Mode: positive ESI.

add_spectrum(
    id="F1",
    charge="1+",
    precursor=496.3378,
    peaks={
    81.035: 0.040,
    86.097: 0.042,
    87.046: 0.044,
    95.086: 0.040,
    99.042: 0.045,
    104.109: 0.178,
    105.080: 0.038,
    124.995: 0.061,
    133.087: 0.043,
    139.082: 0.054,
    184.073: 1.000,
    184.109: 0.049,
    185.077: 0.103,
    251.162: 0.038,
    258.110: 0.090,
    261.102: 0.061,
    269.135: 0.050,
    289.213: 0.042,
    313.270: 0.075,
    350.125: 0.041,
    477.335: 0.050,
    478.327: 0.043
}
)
Ion formula C24H51NO7P+; adduct and structure open. Confidence 1.00. Elutes at 406 s.
Peak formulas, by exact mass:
  184.073: C5H15NO4P+
  184.109: C6H19NO3P+
  258.110: C8H21NO6P+
  478.327: C24H49NO6P+ (H2O lost)

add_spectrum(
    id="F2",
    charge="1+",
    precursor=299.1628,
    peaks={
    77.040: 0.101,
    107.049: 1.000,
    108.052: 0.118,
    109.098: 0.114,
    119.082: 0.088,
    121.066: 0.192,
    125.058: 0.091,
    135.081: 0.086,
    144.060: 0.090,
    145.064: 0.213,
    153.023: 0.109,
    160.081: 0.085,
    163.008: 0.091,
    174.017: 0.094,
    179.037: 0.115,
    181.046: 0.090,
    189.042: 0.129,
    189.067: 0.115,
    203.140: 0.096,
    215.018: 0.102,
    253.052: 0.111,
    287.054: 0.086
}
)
Ion formula C19H23O3+; adduct and structure open. Confidence 0.93. Elutes at 240 s.
Peak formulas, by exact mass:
  107.049: C7H7O+
  145.064: C10H9O+

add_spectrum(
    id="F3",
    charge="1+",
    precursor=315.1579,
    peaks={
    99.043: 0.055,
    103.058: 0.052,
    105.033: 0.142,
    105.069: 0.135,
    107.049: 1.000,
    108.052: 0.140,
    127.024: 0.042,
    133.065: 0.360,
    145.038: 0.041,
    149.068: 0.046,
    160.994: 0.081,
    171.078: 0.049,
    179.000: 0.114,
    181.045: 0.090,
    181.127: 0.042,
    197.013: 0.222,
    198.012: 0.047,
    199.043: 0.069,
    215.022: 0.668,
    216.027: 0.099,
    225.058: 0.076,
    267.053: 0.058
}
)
Ion C19H23O4+, likely [M+H]+ of C19H22O4; structure open. Confidence 0.95. Elutes at 243 s.
Structure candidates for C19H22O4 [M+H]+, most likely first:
  Platyphyllonol, O=C(CCc1ccc(O)cc1)CC(O)CCc1ccc(O)cc1, p=0.21
  other, p=0.79
Peak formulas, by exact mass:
  105.033: C7H5O+
  105.069: C8H9+
  107.049: C7H7O+
  133.065: C9H9O+

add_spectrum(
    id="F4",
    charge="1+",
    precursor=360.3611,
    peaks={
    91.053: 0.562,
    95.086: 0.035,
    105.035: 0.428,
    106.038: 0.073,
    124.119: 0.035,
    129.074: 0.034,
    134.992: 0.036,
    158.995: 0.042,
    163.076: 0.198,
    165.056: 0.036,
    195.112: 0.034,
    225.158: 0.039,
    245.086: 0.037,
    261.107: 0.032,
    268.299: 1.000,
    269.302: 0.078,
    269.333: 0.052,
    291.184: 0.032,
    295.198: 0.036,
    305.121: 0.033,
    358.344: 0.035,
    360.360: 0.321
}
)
[M]+ of C25H46N: Cetalkonium, CCCCCCCCCCCCCCCC[N+](C)(C)Cc1ccccc1, or an isomer much like it. Likely class: Benzene and substituted derivatives. Confidence 0.91. Elutes at 482 s.
Structure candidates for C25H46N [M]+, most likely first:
  Cetalkonium, CCCCCCCCCCCCCCCC[N+](C)(C)Cc1ccccc1, p=0.91
  other, p=0.09
Peak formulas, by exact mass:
  91.053: C7H7+
  268.299: C18H38N+ (C7H8 lost)
  360.360: C25H46N+ precursor

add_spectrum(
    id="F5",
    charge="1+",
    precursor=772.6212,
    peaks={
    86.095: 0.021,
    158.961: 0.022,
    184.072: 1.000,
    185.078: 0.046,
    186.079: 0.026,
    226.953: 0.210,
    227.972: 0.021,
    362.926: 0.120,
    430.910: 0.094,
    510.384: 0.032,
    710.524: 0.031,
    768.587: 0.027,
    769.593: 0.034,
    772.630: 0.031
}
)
Lipid: PC O-36:2 (C44H86NO7P, [M+H]+). Elutes at 795 s.
Peak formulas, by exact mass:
  184.072: C5H15NO4P+

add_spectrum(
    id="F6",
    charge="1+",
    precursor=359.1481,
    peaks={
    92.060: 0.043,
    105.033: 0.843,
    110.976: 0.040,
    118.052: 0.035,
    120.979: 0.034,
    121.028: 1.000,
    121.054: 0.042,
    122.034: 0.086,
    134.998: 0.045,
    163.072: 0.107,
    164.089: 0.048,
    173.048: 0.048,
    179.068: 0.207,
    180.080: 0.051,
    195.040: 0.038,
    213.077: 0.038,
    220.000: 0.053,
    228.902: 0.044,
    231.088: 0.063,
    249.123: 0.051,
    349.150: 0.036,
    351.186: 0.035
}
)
Ion C20H23O6+, likely [M+H]+ of C20H22O6; structure open. Confidence 0.90. Elutes at 375 s.
Peak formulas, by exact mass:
  105.033: C7H5O+
  121.028: C7H5O2+

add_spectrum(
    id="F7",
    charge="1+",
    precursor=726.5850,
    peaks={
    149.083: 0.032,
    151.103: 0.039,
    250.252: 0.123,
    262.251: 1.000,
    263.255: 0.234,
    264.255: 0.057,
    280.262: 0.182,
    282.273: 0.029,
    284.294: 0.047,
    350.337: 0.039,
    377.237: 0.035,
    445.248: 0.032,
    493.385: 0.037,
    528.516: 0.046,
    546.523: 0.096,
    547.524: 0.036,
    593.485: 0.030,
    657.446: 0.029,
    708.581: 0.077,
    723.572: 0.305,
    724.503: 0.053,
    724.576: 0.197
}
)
Ion C42H80NO8+, likely [M+H]+ of C42H79NO8; structure open. Confidence 0.98. Elutes at 677 s.
Peak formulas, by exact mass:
  250.252: C17H32N+
  262.251: C18H32N+
  280.262: C18H34NO+
  284.294: C18H38NO+
  546.523: C36H68NO2+

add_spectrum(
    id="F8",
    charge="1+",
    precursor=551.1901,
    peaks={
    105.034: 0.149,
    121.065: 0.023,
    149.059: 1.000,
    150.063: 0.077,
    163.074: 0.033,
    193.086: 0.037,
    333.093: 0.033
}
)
Ion C30H31O10+, likely [M+H]+ of C30H30O10; structure open. Confidence 0.95. Elutes at 423 s.
Structure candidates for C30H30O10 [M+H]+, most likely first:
  O=C(OCCOCCOC(=O)c1ccccc1C(=O)OCCOCCOC(=O)c1ccccc1)c1ccccc1 (in silico), p=0.22
  other, p=0.78
Peak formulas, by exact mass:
  105.034: C7H5O+
  149.059: C9H9O2+

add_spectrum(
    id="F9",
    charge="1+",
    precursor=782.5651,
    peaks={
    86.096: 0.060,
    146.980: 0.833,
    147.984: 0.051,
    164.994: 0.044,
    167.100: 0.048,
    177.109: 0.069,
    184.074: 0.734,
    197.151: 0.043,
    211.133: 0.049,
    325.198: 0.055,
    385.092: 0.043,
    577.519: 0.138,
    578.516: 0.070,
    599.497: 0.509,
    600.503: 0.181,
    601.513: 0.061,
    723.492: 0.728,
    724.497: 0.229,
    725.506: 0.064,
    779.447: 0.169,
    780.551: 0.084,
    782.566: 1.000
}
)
Ion C42H82NNaO8P+, likely [M+Na]+ of C42H82NO8P; structure open. Confidence 0.92. Elutes at 576 s.
Peak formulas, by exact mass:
  86.096: C5H12N+
  146.980: C2H5NaO4P+
  197.151: C10H22NaO2+
  211.133: C12H19O3+
  577.519: C37H69O4+
  599.497: C37H68NaO4+
  601.513: C37H70NaO4+
  723.492: C39H73NaO8P+ (C3H9N lost)
  725.506: C39H75NaO8P+ (C3H7N lost)
  782.566: C42H82NNaO8P+ precursor

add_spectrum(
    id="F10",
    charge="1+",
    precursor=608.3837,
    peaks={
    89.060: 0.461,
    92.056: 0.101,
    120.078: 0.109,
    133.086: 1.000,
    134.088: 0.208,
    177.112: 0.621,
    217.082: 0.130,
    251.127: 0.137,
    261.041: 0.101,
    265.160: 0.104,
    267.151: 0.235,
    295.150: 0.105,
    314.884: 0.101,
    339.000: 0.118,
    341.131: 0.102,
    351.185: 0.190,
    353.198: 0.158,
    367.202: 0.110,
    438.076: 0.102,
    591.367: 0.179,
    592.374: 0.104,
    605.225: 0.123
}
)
Best structure, with high confidence: HO-PEG13-OH, OCCOCCOCCOCCOCCOCCOCCOCCOCCOCCOCCOCCOCCO (C26H54O14, [M+NH4]+). Likely class: Organooxygen compounds. Confidence 0.92. Elutes at 216 s.
Structure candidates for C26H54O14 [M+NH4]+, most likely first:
  HO-PEG13-OH, OCCOCCOCCOCCOCCOCCOCCOCCOCCOCCOCCOCCOCCO, p=0.92
  other, p=0.08
Peak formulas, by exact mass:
  89.060: C4H9O2+ from *CCOCCO
  133.086: C6H13O3+ from *CCOCCOCCO
  177.112: C8H17O4+ from *CCOCCOCCOCCO
  251.127: C14H19O4+

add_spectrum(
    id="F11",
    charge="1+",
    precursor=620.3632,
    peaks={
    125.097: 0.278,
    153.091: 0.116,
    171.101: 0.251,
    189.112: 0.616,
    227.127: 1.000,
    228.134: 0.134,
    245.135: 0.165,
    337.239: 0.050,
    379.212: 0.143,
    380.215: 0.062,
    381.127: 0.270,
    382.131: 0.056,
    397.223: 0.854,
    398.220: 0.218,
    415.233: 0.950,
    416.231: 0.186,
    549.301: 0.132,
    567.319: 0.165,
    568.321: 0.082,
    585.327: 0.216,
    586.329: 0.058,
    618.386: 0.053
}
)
Ion formula C30H54NO12+; adduct and structure open. Confidence 0.99. Elutes at 370 s.
Peak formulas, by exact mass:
  153.091: C9H13O2+
  171.101: C9H15O3+
  189.112: C9H17O4+
  227.127: C12H19O4+
  381.127: C14H23NO11+•
  397.223: C21H33O7+
  415.233: C21H35O8+
  549.301: C30H45O9+ (H9NO3 lost)
  585.327: C30H49O11+ (H2O + NH3 lost)

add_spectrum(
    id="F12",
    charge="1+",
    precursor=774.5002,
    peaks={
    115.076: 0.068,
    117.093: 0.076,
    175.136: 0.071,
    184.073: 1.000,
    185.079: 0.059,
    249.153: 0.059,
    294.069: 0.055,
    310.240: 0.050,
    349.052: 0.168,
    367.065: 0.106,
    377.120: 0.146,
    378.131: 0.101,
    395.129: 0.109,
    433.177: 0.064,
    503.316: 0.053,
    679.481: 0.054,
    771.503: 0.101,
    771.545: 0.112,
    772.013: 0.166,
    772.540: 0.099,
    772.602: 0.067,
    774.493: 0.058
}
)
Level 3: PC 36:8 | C44H72NO8P | [M+H]+. Elutes at 597 s.
Peak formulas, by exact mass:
  115.076: C6H11O2+
  184.073: C5H15NO4P+
  433.177: C23H30O6P+
  679.481: C43H68O4P+ (CH5NO4 lost)

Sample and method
Organism: Homo sapiens
Acquired on: maXis
Study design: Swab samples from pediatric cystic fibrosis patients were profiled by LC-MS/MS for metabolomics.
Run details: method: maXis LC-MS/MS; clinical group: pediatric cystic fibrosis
Study: Pediatric CF samples
Tags: Cystic fibrosis, pediatric
Repository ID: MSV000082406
